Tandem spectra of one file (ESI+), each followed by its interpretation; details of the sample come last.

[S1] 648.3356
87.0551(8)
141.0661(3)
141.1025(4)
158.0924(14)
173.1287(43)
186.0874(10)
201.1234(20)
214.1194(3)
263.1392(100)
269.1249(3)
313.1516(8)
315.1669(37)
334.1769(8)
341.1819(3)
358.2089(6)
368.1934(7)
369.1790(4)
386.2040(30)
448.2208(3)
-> C30H46N7O9+; most likely C30H45N7O9 as [M+H]+. No structure assigned. Class: Carboxylic acids and derivatives. (p = 0.99). Retention time: 4.0 min.
Annotated peaks: 87.0551: C3H7N2O+; 158.0924: C6H12N3O2+; 173.1287: C8H17N2O2+; 186.0874: C7H12N3O3+; 201.1234: C9H17N2O3+; 263.1392: C14H19N2O3+; 334.1769: C18H20N7+; 358.2089: C15H28N5O5+
Ranked candidates for C30H45N7O9 [M+H]+: CC(NC(=O)C(CC(N)=O)NC(=O)C(NC(=O)C(N)C(C)O)C(C)C)C(=O)N1CCCC1C(=O)NC(Cc1ccccc1)C(=O)O (in silico) 0.12; something else 0.88

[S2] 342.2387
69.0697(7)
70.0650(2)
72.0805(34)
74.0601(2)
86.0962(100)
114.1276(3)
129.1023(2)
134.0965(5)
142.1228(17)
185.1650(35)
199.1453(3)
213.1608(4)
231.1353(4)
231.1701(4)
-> The ion is C17H32N3O4+. (p = 0.93). Retention time: 4.1 min.
Annotated peaks: 69.0697: C5H9+; 72.0805: C4H10N+; 86.0962: C5H12N+; 134.0965: C9H12N+; 142.1228: C8H16NO+; 185.1650: C10H21N2O+

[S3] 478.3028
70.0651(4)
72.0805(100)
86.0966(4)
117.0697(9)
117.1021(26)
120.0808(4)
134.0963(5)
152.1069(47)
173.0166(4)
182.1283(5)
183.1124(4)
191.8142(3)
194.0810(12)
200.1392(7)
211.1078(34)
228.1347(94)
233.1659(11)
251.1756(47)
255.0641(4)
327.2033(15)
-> C24H40N5O5+; most likely C24H39N5O5 as [M+H]+. No structure assigned. Class: Carboxylic acids and derivatives. (p = 0.98). Retention time: 4.1 min.
Annotated peaks: 70.0651: C4H8N+; 72.0805: C4H10N+; 86.0966: C5H12N+; 117.0697: C9H9+; 117.1021: C5H13N2O+; 134.0963: C9H12N+; 152.1069: C9H14NO+; 182.1283: C9H16N3O+; 183.1124: C9H15N2O2+; 194.0810: C10H12NO3+; 200.1392: C9H18N3O2+; 211.1078: C10H15N2O3+; 228.1347: C10H18N3O3+; 251.1756: C14H23N2O2+
Ranked candidates for C24H39N5O5 [M+H]+: CC(C)C(N)C(=O)NC(CCC(N)=O)C(=O)NC(C(=O)NC(CO)Cc1ccccc1)C(C)C (in silico) 0.20; something else 0.80

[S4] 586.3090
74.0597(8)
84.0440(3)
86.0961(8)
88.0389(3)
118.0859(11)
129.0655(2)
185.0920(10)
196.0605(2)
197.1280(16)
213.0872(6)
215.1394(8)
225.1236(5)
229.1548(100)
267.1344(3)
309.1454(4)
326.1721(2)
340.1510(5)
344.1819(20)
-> C26H44N5O10+; most likely C26H43N5O10 as [M+H]+. No structure assigned. Class: Polypeptides. (p = 0.97). Retention time: 4.1 min.
Annotated peaks: 74.0597: C3H8NO+; 86.0961: C5H12N+; 118.0859: C5H12NO2+; 185.0920: C8H13N2O3+; 197.1280: C10H17N2O2+; 213.0872: C9H13N2O4+; 215.1394: C10H19N2O3+; 225.1236: C11H17N2O3+; 229.1548: C11H21N2O3+; 344.1819: C15H26N3O6+

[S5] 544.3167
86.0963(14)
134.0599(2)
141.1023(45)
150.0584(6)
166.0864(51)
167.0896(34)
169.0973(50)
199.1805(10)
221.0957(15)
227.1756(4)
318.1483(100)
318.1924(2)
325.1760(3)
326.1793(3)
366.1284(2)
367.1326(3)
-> C25H46N5O6S+; most likely C25H45N5O6S as [M+H]+. No structure assigned. Class: Polypeptides. (p = 0.95). Retention time: 4.2 min.
Annotated peaks: 86.0963: C5H12N+; 141.1023: C7H13N2O+; 150.0584: C5H12NO2S+; 166.0864: C9H12NO2+; 169.0973: C8H13N2O2+; 199.1805: C11H23N2O+; 318.1483: C13H24N3O4S+

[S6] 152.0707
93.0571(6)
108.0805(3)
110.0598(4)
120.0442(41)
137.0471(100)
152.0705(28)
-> The ion is C8H10NO2+. Class: Benzene and substituted derivatives. (p = 1.00). Retention time: 4.2 min.
Annotated peaks: 110.0598: C6H8NO+ (loss of C2H2O); 120.0442: C7H6NO+ (loss of CH4O); 137.0471: C7H7NO2+•; 152.0705: C8H10NO2+ (precursor)

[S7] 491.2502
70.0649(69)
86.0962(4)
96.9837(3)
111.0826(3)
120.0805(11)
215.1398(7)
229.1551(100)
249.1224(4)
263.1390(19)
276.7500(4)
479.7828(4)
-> C24H35N4O7+; most likely C24H34N4O7 as [M+H]+. No structure assigned. (p = 0.98). Retention time: 4.2 min.
Annotated peaks: 70.0649: C4H8N+; 120.0805: C8H10N+; 229.1551: C11H21N2O3+; 263.1390: C14H19N2O3+
Ranked candidates for C24H34N4O7 [M+H]+: CCC(C)C(NC(=O)C1CCCN1C(=O)C(Cc1ccccc1)NC(=O)C(N)CC(=O)O)C(=O)O (in silico) 0.06; CC(C)CC(NC(=O)C1CCCN1C(=O)C(Cc1ccccc1)NC(=O)C(N)CC(=O)O)C(=O)O (in silico) 0.04; something else 0.90

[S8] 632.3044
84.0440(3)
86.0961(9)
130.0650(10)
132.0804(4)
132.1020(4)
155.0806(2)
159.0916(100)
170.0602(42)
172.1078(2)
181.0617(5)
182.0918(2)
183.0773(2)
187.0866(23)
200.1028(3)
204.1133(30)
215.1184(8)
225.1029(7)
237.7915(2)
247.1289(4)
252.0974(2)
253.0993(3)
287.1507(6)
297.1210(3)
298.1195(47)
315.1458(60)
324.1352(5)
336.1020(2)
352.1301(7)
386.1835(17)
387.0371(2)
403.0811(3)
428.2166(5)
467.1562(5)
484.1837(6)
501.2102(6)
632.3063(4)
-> C29H42N7O9+; most likely C29H41N7O9 as [M+H]+. No structure assigned. (p = 0.97). Retention time: 4.2 min.
Annotated peaks: 86.0961: C5H12N+; 130.0650: C9H8N+; 132.0804: C9H10N+; 159.0916: C10H11N2+; 170.0602: C11H8NO+; 187.0866: C11H11N2O+; 204.1133: C11H14N3O+; 215.1184: C13H15N2O+; 225.1029: C14H13N2O+; 287.1507: C15H19N4O2+; 298.1195: C18H18O4+•; 386.1835: C21H26N2O5+•; 428.2166: C23H30N3O5+; 632.3063: C29H42N7O9+ (precursor)

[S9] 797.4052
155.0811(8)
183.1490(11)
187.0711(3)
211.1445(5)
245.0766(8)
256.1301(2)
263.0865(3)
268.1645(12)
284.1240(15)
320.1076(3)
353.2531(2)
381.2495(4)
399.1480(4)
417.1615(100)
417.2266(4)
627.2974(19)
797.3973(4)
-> No confident match or formula. Retention time: 4.2 min.

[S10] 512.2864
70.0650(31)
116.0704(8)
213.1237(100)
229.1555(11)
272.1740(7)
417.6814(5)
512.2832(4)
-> C27H38N5O5+; most likely C27H37N5O5 as [M+H]+. No structure assigned. Class: Polypeptides. (p = 1.00). Retention time: 4.3 min.
Annotated peaks: 70.0650: C4H8N+; 116.0704: C5H10NO2+; 213.1237: C10H17N2O3+; 512.2832: C27H38N5O5+ (precursor)
Ranked candidates for C27H37N5O5 [M+H]+: CC(C)CC(NC(=O)C(N)Cc1c[nH]c2ccccc12)C(=O)N1CCCC1C(=O)N1CCCC1C(=O)O (in silico) 0.05; CCC(C)C(NC(=O)C(N)Cc1c[nH]c2ccccc12)C(=O)N1CCCC1C(=O)N1CCCC1C(=O)O (in silico) 0.05; something else 0.90

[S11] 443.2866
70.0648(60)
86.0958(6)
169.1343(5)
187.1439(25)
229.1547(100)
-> C21H39N4O6+; most likely C21H38N4O6 as [M+H]+. No structure assigned. (p = 0.99). Retention time: 4.3 min.
Annotated peaks: 70.0648: C4H8N+; 86.0958: C5H12N+; 187.1439: C9H19N2O2+; 229.1547: C11H21N2O3+

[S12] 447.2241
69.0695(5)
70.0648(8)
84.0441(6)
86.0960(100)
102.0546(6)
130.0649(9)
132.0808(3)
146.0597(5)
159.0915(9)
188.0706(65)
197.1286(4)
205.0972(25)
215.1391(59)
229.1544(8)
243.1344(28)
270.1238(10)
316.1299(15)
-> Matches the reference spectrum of Neogen. Formula C22H30N4O6, ion [M+H]+, structure OC(=O)CCC(NC(=O)C(N)C(C)CC)C(=O)NC(Cc1c[nH]c2ccccc12)C(=O)O. A positional isomer or stereoisomer could give the same spectrum. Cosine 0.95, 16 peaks. Retention time: 4.3 min.
Annotated peaks: 69.0695: C5H9+; 84.0441: C4H6NO+; 86.0960: C5H12N+; 102.0546: C4H8NO2+; 130.0649: C9H8N+; 132.0808: C9H10N+; 146.0597: C9H8NO+; 159.0915: C10H11N2+; 188.0706: C11H10NO2+; 197.1286: C10H17N2O2+; 205.0972: C11H13N2O2+; 215.1391: C10H19N2O3+; 243.1344: C11H19N2O4+; 270.1238: C15H16N3O2+

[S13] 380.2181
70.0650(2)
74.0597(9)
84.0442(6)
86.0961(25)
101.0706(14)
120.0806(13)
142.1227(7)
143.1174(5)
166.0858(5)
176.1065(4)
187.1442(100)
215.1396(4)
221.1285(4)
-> C19H30N3O5+; most likely C19H29N3O5 as [M+H]+. No structure assigned. Class: Polypeptides. (p = 0.99). Retention time: 4.3 min.
Annotated peaks: 74.0597: C3H8NO+; 84.0442: C4H6NO+; 86.0961: C5H12N+; 101.0706: C4H9N2O+; 120.0806: C8H10N+; 142.1227: C8H16NO+; 143.1174: C7H15N2O+; 166.0858: C9H12NO2+; 187.1442: C9H19N2O2+; 215.1396: C10H19N2O3+
Ranked candidates for C19H29N3O5 [M+H]+: Thr-Ile-Phe, CCC(C)C(NC(=O)C(N)C(C)O)C(=O)NC(Cc1ccccc1)C(=O)O 0.44; Thr-Leu-Phe, CC(C)CC(NC(=O)C(N)C(C)O)C(=O)NC(Cc1ccccc1)C(=O)O 0.07; something else 0.49

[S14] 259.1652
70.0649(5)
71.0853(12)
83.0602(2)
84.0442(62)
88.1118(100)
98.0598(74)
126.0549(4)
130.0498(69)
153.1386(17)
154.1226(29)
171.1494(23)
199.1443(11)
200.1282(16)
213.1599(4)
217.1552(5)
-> C12H23N2O4+; most likely C12H22N2O4 as [M+H]+. No structure assigned. Class: Carboxylic acids and derivatives. (p = 0.99). Retention time: 4.4 min.
Annotated peaks: 70.0649: C4H8N+; 71.0853: C5H11+; 84.0442: C4H6NO+; 88.1118: C5H14N+; 98.0598: C5H8NO+; 130.0498: C5H8NO3+; 153.1386: C9H17N2+; 154.1226: C9H16NO+; 171.1494: C9H19N2O+ (loss of C3H4O3); 199.1443: C10H19N2O2+ (loss of C2H4O2); 200.1282: C10H18NO3+ (loss of C2H5NO); 213.1599: C11H21N2O2+ (loss of CH2O2); 217.1552: C10H21N2O3+ (loss of C2H2O)
Ranked candidates for C12H22N2O4 [M+H]+: CCCCCNC(=O)CCC(NC(C)=O)C(=O)O (in silico) 0.09; CC(=O)NC(CCC(=O)NCCC(C)C)C(=O)O (in silico) 0.04; something else 0.87

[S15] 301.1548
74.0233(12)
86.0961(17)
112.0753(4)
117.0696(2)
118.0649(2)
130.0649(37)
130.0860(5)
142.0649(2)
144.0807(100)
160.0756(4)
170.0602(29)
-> The ion is C17H21N2O3+. (p = 0.99). Retention time: 4.4 min.
Annotated peaks: 74.0233: C2H4NO2+; 86.0961: C5H12N+; 130.0649: C9H8N+; 130.0860: C6H12NO2+; 144.0807: C10H10N+; 170.0602: C11H8NO+

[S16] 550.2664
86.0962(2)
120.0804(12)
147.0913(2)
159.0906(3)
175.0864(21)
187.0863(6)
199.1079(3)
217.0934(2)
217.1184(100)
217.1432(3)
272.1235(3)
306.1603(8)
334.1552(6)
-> C29H36N5O6+; most likely C29H35N5O6 as [M+H]+. No structure assigned. Class: Polypeptides. (p = 0.99). Retention time: 4.4 min.
Annotated peaks: 120.0804: C8H10N+; 175.0864: C10H11N2O+; 187.0863: C11H11N2O+; 217.1184: C9H17N2O4+; 306.1603: C19H20N3O+; 334.1552: C20H20N3O2+
Ranked candidates for C29H35N5O6 [M+H]+: CC(O)C(NC(=O)C1CCCN1C(=O)C(Cc1c[nH]c2ccccc12)NC(=O)C(N)Cc1ccccc1)C(=O)O (in silico) 0.21; something else 0.79

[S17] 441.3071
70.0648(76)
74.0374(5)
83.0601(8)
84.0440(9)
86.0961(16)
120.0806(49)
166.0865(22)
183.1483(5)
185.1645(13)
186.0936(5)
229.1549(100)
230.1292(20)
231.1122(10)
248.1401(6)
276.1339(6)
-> C22H41N4O5+; most likely C22H40N4O5 as [M+H]+. No structure assigned. (p = 0.98). Retention time: 4.5 min.
Annotated peaks: 70.0648: C4H8N+; 83.0601: C4H7N2+; 84.0440: C4H6NO+; 86.0961: C5H12N+; 120.0806: C8H10N+; 166.0865: C9H12NO2+; 183.1483: C10H19N2O+; 185.1645: C10H21N2O+; 229.1549: C11H21N2O3+; 230.1292: C13H16N3O+; 231.1122: C13H15N2O2+

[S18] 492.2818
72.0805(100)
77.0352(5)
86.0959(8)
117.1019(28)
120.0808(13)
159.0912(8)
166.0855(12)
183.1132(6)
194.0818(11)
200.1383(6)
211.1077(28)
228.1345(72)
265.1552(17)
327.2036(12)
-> C24H38N5O6+; most likely C24H37N5O6 as [M+H]+. No structure assigned. Class: Polypeptides. (p = 1.00). Retention time: 4.5 min.
Annotated peaks: 72.0805: C4H10N+; 86.0959: C5H12N+; 117.1019: C5H13N2O+; 120.0808: C8H10N+; 159.0912: C10H11N2+; 166.0855: C9H12NO2+; 183.1132: C9H15N2O2+; 194.0818: C10H12NO3+; 200.1383: C9H18N3O2+; 211.1077: C10H15N2O3+; 228.1345: C10H18N3O3+; 265.1552: C14H21N2O3+; 327.2036: C17H29NO5+•
Ranked candidates for C24H37N5O6 [M+H]+: CC(C)C(N)C(=O)NC(CCC(N)=O)C(=O)NC(C(=O)NC(Cc1ccccc1)C(=O)O)C(C)C (in silico) 0.15; something else 0.85

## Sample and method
Sample origin: Amycolatopsis japonicum
MS platform: Orbitrap ID-X
Preparation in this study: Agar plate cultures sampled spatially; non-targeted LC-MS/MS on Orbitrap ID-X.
Setting: agar plate
Study: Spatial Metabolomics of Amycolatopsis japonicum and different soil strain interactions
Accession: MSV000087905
